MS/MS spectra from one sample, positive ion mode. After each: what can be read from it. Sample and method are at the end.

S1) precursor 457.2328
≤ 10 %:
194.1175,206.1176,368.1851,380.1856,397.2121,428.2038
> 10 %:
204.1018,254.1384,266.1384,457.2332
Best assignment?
C25H33N2O6+; most likely C25H32N2O6 as [M+H]+. No structure assigned. Likely class: Yohimbine alkaloids. Eluted at 4.5 min.
Possible structures for C25H32N2O6 [M+H]+ (probability): 0.14 O-monoacetylseredine, COC(=O)C1C(OC(C)=O)CCC2CN3CCc4c([nH]c5cc(OC)c(OC)cc45)C3CC21 (in silico) | 0.86 something else
Peaks: m/z 457.2332 precursor | m/z 397.2121 C23H29N2O4+ (loss of C2H4O2) | m/z 368.1851 C22H26NO4+ (loss of C3H7NO2) | m/z 266.1384 C14H20NO4+ | m/z 254.1384 C13H20NO4+ | m/z 204.1018 C12H14NO2+ | m/z 194.1175 C11H16NO2+

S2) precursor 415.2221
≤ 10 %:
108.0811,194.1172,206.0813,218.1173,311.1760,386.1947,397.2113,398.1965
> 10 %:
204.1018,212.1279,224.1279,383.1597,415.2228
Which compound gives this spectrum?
C23H31N2O5+; most likely C23H30N2O5 as [M+H]+. No structure assigned. Likely class: Corynanthean-type alkaloids. Eluted at 3.9 min.
Possible structures for C23H30N2O5 [M+H]+ (probability): 0.10 Seredine, COC(=O)C1C(O)CCC2CN3CCc4c([nH]c5cc(OC)c(OC)cc45)C3CC21 | 0.09 CC=C1CN2CCc3c([nH]c4cc(OC)c(OC)cc34)C2CC1C(CO)C(=O)OC (in silico) | 0.81 something else
Peaks: m/z 415.2228 precursor | m/z 398.1965 C23H28NO5+ (loss of NH3) | m/z 224.1279 C12H18NO3+ | m/z 212.1279 C11H18NO3+ | m/z 206.0813 C11H12NO3+ | m/z 204.1018 C12H14NO2+ | m/z 108.0811 C7H10N+

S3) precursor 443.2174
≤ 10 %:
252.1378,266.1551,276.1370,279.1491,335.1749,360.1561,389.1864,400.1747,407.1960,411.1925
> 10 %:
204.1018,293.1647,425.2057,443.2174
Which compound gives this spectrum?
Ion formula C24H31N2O6+; adduct and structure open. Eluted at 4.5 min.
Peaks: m/z 443.2174 precursor | m/z 425.2057 C24H29N2O5+ (loss of H2O) | m/z 407.1960 C24H27N2O4+ (loss of 2 H2O) | m/z 400.1747 C22H26NO6+ (loss of C2H5N) | m/z 389.1864 C24H25N2O3+ (loss of 3 H2O) | m/z 293.1647 C19H21N2O+ | m/z 279.1491 C18H19N2O+ | m/z 266.1551 C18H20NO+ | m/z 204.1018 C12H14NO2+

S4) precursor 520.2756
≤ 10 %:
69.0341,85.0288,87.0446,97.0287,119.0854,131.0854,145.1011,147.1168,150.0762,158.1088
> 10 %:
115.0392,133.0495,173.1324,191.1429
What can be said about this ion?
Level 3: related to the [M+NH4]+ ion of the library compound, CC(C=CC1(O)C(C)CC(=O)CC1(C)C)OC1OC(COC2OCC(O)C(O)C2O)C(O)C(O)C1O, with -H2O (-18.0106 Da). Ion formula C24H42NO11+. The scaffold is a hypothesis. Eluted at 4.4 min.
Peaks: m/z 191.1429 C13H19O+ | m/z 173.1324 C13H17+ | m/z 133.0495 C5H9O4+ | m/z 119.0854 C9H11+ | m/z 115.0392 C5H7O3+ | m/z 97.0287 C5H5O2+ | m/z 87.0446 C4H7O2+ | m/z 85.0288 C4H5O2+ | m/z 69.0341 C4H5O+

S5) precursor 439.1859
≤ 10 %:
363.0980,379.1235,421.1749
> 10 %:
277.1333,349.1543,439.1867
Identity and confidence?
Best ion formula, uncertain: C24H27N2O6+. Eluted at 4.6 min.
Peaks: m/z 439.1867 precursor | m/z 349.1543 C21H21N2O3+ (loss of C3H6O3) | m/z 277.1333 C18H17N2O+

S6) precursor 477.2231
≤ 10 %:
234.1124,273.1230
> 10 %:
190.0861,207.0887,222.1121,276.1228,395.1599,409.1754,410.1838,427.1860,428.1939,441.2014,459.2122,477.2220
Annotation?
C24H33N2O8+; most likely C24H32N2O8 as [M+H]+. No structure assigned. Eluted at 4.0 min.
Peaks: m/z 477.2220 precursor | m/z 459.2122 C24H31N2O7+ (loss of H2O) | m/z 441.2014 C24H29N2O6+ (loss of 2 H2O) | m/z 428.1939 C23H28N2O6+• | m/z 427.1860 C23H27N2O6+ (loss of CH6O2) | m/z 410.1838 C23H26N2O5+• | m/z 409.1754 C23H25N2O5+ (loss of CH8O3) | m/z 395.1599 C22H23N2O5+ (loss of C2H10O3) | m/z 276.1228 C15H18NO4+ | m/z 273.1230 C15H17N2O3+ | m/z 234.1124 C13H16NO3+ | m/z 222.1121 C12H16NO3+ | m/z 207.0887 C11H13NO3+• | m/z 190.0861 C11H12NO2+

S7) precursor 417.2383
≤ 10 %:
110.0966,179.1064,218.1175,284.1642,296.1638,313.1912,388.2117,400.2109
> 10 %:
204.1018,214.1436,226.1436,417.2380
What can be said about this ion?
C23H33N2O5+; most likely C23H32N2O5 as [M+H]+. No structure assigned. Eluted at 4.3 min.
Possible structures for C23H32N2O5 [M+H]+ (probability): 0.15 CCC1CN2CCc3c([nH]c4cc(OC)c(OC)cc34)C2CC1C(CO)C(=O)OC (in silico) | 0.85 something else
Peaks: m/z 417.2380 precursor | m/z 400.2109 C23H30NO5+ (loss of NH3) | m/z 388.2117 C22H30NO5+ (loss of CH3N) | m/z 226.1436 C12H20NO3+ | m/z 214.1436 C11H20NO3+ | m/z 204.1018 C12H14NO2+ | m/z 110.0966 C7H12N+

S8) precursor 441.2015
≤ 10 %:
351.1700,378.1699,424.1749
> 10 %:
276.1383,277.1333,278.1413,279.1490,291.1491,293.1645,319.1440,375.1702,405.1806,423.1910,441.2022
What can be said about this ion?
Ion formula C24H29N2O6+; adduct and structure open. Eluted at 4.5 min.
Peaks: m/z 441.2022 precursor | m/z 424.1749 C24H26NO6+ (loss of NH3) | m/z 423.1910 C24H27N2O5+ (loss of H2O) | m/z 405.1806 C24H25N2O4+ (loss of 2 H2O) | m/z 378.1699 C23H24NO4+ (loss of CH5NO2) | m/z 375.1702 C23H23N2O3+ (loss of CH6O3) | m/z 351.1700 C21H23N2O3+ (loss of C3H6O3) | m/z 319.1440 C20H19N2O2+ | m/z 293.1645 C19H21N2O+ | m/z 291.1491 C19H19N2O+ | m/z 279.1490 C18H19N2O+ | m/z 278.1413 C18H18N2O+• | m/z 277.1333 C18H17N2O+ | m/z 276.1383 C19H18NO+

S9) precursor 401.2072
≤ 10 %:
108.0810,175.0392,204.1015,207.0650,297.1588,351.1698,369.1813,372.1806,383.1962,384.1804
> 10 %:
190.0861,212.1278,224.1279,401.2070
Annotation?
C22H29N2O5+; most likely C22H28N2O5 as [M+H]+. No structure assigned. Eluted at 4.0 min.
Peaks: m/z 401.2070 precursor | m/z 383.1962 C22H27N2O4+ (loss of H2O) | m/z 369.1813 C21H25N2O4+ (loss of CH4O) | m/z 351.1698 C21H23N2O3+ (loss of CH6O2) | m/z 297.1588 C18H21N2O2+ | m/z 224.1279 C12H18NO3+ | m/z 212.1278 C11H18NO3+ | m/z 207.0650 C11H11O4+ | m/z 204.1015 C12H14NO2+ | m/z 190.0861 C11H12NO2+ | m/z 175.0392 C10H7O3+ | m/z 108.0810 C7H10N+

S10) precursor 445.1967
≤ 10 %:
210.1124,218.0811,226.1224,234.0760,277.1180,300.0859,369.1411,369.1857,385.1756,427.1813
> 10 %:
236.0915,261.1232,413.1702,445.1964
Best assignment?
C23H29N2O7+; most likely C23H28N2O7 as [M+H]+. No structure assigned. Eluted at 4.2 min.
Possible structures for C23H28N2O7 [M+H]+ (probability): 0.30 COC(=O)C1=COC(C)C2CN3CCC4(C(=O)N(O)c5cc(OC)c(OC)cc54)C3CC12 | 0.04 COC(=O)C1=COC(C)C2CN3CCC4(OC3CC12)C(=O)Nc1cc(OC)c(OC)cc14 | 0.66 something else
Peaks: m/z 445.1964 precursor | m/z 413.1702 C22H25N2O6+ (loss of CH4O) | m/z 385.1756 C21H25N2O5+ (loss of C2H4O2) | m/z 300.0859 C16H14NO5+ | m/z 277.1180 C14H17N2O4+ | m/z 261.1232 C14H17N2O3+ | m/z 236.0915 C12H14NO4+ | m/z 234.0760 C12H12NO4+ | m/z 226.1224 C15H16NO+ | m/z 218.0811 C12H12NO3+ | m/z 210.1124 C11H16NO3+

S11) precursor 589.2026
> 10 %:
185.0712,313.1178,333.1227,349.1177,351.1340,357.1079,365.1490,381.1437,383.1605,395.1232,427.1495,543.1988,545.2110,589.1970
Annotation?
C28H33N2O12+; most likely C28H32N2O12 as [M+H]+. No structure assigned. Eluted at 4.1 min.
Peaks: m/z 589.1970 precursor | m/z 545.2110 C27H33N2O10+ (loss of CO2) | m/z 543.1988 C27H31N2O10+ (loss of CH2O2) | m/z 427.1495 C22H23N2O7+ | m/z 395.1232 C21H19N2O6+ | m/z 383.1605 C21H23N2O5+ | m/z 381.1437 C21H21N2O5+ | m/z 365.1490 C21H21N2O4+ | m/z 357.1079 C18H17N2O6+ | m/z 351.1340 C20H19N2O4+ | m/z 349.1177 C20H17N2O4+ | m/z 333.1227 C20H17N2O3+ | m/z 313.1178 C17H17N2O4+ | m/z 185.0712 C11H9N2O+

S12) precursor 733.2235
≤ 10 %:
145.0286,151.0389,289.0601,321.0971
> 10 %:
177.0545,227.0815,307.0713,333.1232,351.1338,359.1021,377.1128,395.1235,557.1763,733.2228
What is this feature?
C37H37N2O14+; most likely C37H36N2O14 as [M+H]+. No structure assigned. Eluted at 4.5 min.
Possible structures for C37H36N2O14 [M+H]+ (probability): 0.13 C=CC1C(OC2OC(COC(=O)C=Cc3ccc(O)c(OC)c3)C(O)C(O)C2O)OC=C(C(=O)O)C1Cc1nc(C(=O)O)cc2c1[nH]c1ccccc12 (in silico) | 0.03 C=CC1C(OC2OC(COC(=O)C=Cc3ccc(O)c(OC)c3)C(O)C(O)C2O)OC=C(C(=O)O)C1C=C1c2[nH]c3ccccc3c2C(=O)C(=O)N1C (in silico) | 0.84 something else
Peaks: m/z 733.2228 precursor | m/z 557.1763 C27H29N2O11+ | m/z 395.1235 C21H19N2O6+ | m/z 377.1128 C21H17N2O5+ | m/z 359.1021 C21H15N2O4+ | m/z 351.1338 C20H19N2O4+ | m/z 333.1232 C20H17N2O3+ | m/z 321.0971 C16H17O7+ | m/z 307.0713 C17H11N2O4+ | m/z 227.0815 C13H11N2O2+ | m/z 177.0545 C10H9O3+ | m/z 151.0389 C8H7O3+ | m/z 145.0286 C9H5O2+

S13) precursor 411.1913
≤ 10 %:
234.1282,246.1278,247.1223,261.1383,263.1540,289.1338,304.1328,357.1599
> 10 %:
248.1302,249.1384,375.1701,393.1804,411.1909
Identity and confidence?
C23H27N2O5+; most likely C23H26N2O5 as [M+H]+. No structure assigned. Eluted at 4.8 min.
Peaks: m/z 411.1909 precursor | m/z 393.1804 C23H25N2O4+ (loss of H2O) | m/z 375.1701 C23H23N2O3+ (loss of 2 H2O) | m/z 263.1540 C18H19N2+ | m/z 261.1383 C18H17N2+ | m/z 249.1384 C17H17N2+ | m/z 248.1302 C17H16N2+• | m/z 247.1223 C17H15N2+ | m/z 246.1278 C18H16N+ | m/z 234.1282 C17H16N+

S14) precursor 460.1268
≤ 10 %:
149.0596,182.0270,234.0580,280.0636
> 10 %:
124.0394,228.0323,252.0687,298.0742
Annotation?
Ion formula C19H26NO10S+; adduct and structure open. Eluted at 4.6 min.
Peaks: m/z 298.0742 C13H16NO5S+ | m/z 280.0636 C13H14NO4S+ | m/z 252.0687 C12H14NO3S+ | m/z 228.0323 C9H10NO4S+ | m/z 182.0270 C8H8NO2S+ | m/z 149.0596 C9H9O2+ | m/z 124.0394 C6H6NO2+

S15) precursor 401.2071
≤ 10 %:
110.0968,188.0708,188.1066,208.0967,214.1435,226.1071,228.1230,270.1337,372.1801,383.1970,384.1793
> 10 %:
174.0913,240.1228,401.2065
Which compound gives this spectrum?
Tentative: Reserpic acid (C22H28N2O5, [M+H]+), COc1ccc2c3c([nH]c2c1)C1CC2C(CC(O)C(OC)C2C(=O)O)CN1CC3, or a close isomer. Eluted at 4.5 min.
Peaks: m/z 401.2065 precursor | m/z 384.1793 C22H26NO5+ (loss of NH3) | m/z 383.1970 C22H27N2O4+ (loss of H2O) | m/z 372.1801 C21H26NO5+ (loss of CH3N) | m/z 240.1228 C12H18NO4+ | m/z 228.1230 C11H18NO4+ | m/z 226.1071 C11H16NO4+ | m/z 188.1066 C12H14NO+ | m/z 174.0913 C11H12NO+

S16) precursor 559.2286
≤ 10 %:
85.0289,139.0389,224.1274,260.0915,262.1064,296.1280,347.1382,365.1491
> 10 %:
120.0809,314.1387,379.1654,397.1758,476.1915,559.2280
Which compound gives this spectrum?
C28H35N2O10+; most likely C28H34N2O10 as [M+H]+. No structure assigned. Eluted at 4.7 min.
Peaks: m/z 559.2280 precursor | m/z 476.1915 C24H30NO9+ (loss of C4H5NO) | m/z 397.1758 C22H25N2O5+ | m/z 379.1654 C22H23N2O4+ | m/z 365.1491 C21H21N2O4+ | m/z 347.1382 C21H19N2O3+ | m/z 314.1387 C18H20NO4+ | m/z 296.1280 C18H18NO3+ | m/z 262.1064 C14H16NO4+ | m/z 260.0915 C14H14NO4+ | m/z 224.1274 C12H18NO3+ | m/z 139.0389 C7H7O3+ | m/z 120.0809 C8H10N+ | m/z 85.0289 C4H5O2+

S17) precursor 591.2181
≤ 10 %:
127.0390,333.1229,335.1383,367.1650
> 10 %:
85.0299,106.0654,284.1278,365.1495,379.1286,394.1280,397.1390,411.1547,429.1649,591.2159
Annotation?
C28H35N2O12+; most likely C28H34N2O12 as [M+H]+. No structure assigned. Eluted at 4.0 min.
Peaks: m/z 591.2159 precursor | m/z 429.1649 C22H25N2O7+ | m/z 411.1547 C22H23N2O6+ | m/z 397.1390 C21H21N2O6+ | m/z 394.1280 C22H20NO6+ | m/z 379.1286 C21H19N2O5+ | m/z 367.1650 C21H23N2O4+ | m/z 365.1495 C21H21N2O4+ | m/z 335.1383 C20H19N2O3+ | m/z 333.1229 C20H17N2O3+ | m/z 284.1278 C17H18NO3+ | m/z 127.0390 C6H7O3+ | m/z 106.0654 C7H8N+

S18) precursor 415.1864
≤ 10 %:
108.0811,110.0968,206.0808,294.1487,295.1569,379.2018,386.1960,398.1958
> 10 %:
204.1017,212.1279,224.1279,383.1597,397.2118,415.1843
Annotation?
C22H27N2O6+; most likely C22H26N2O6 as [M+H]+. No structure assigned. Eluted at 4.2 min.
Peaks: m/z 415.1843 precursor | m/z 383.1597 C21H23N2O5+ (loss of CH4O) | m/z 294.1487 C19H20NO2+ | m/z 224.1279 C12H18NO3+ | m/z 212.1279 C11H18NO3+ | m/z 206.0808 C11H12NO3+ | m/z 204.1017 C12H14NO2+ | m/z 110.0968 C7H12N+ | m/z 108.0811 C7H10N+

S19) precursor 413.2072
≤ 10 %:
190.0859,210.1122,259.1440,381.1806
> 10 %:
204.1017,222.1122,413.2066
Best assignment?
Ion formula C23H29N2O5+; adduct and structure open. Eluted at 4.9 min.
Peaks: m/z 413.2066 precursor | m/z 381.1806 C22H25N2O4+ (loss of CH4O) | m/z 222.1122 C12H16NO3+ | m/z 210.1122 C11H16NO3+ | m/z 204.1017 C12H14NO2+

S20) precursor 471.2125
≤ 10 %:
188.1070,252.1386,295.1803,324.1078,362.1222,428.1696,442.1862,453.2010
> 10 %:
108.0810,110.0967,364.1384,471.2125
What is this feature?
Ion formula C25H31N2O7+; adduct and structure open. Eluted at 4.2 min.
Peaks: m/z 471.2125 precursor | m/z 453.2010 C25H29N2O6+ (loss of H2O) | m/z 442.1862 C24H28NO7+ (loss of CH3N) | m/z 428.1696 C23H26NO7+ (loss of C2H5N) | m/z 364.1384 C18H22NO7+ | m/z 362.1222 C18H20NO7+ | m/z 295.1803 C19H23N2O+ | m/z 188.1070 C12H14NO+ | m/z 110.0967 C7H12N+ | m/z 108.0810 C7H10N+

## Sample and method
Organism or sample type: Ochrosia elliptica
Mass spectrometer: Orbitrap Fusion
Material: leaf
Setting: botanical garden, adult live plants
Project: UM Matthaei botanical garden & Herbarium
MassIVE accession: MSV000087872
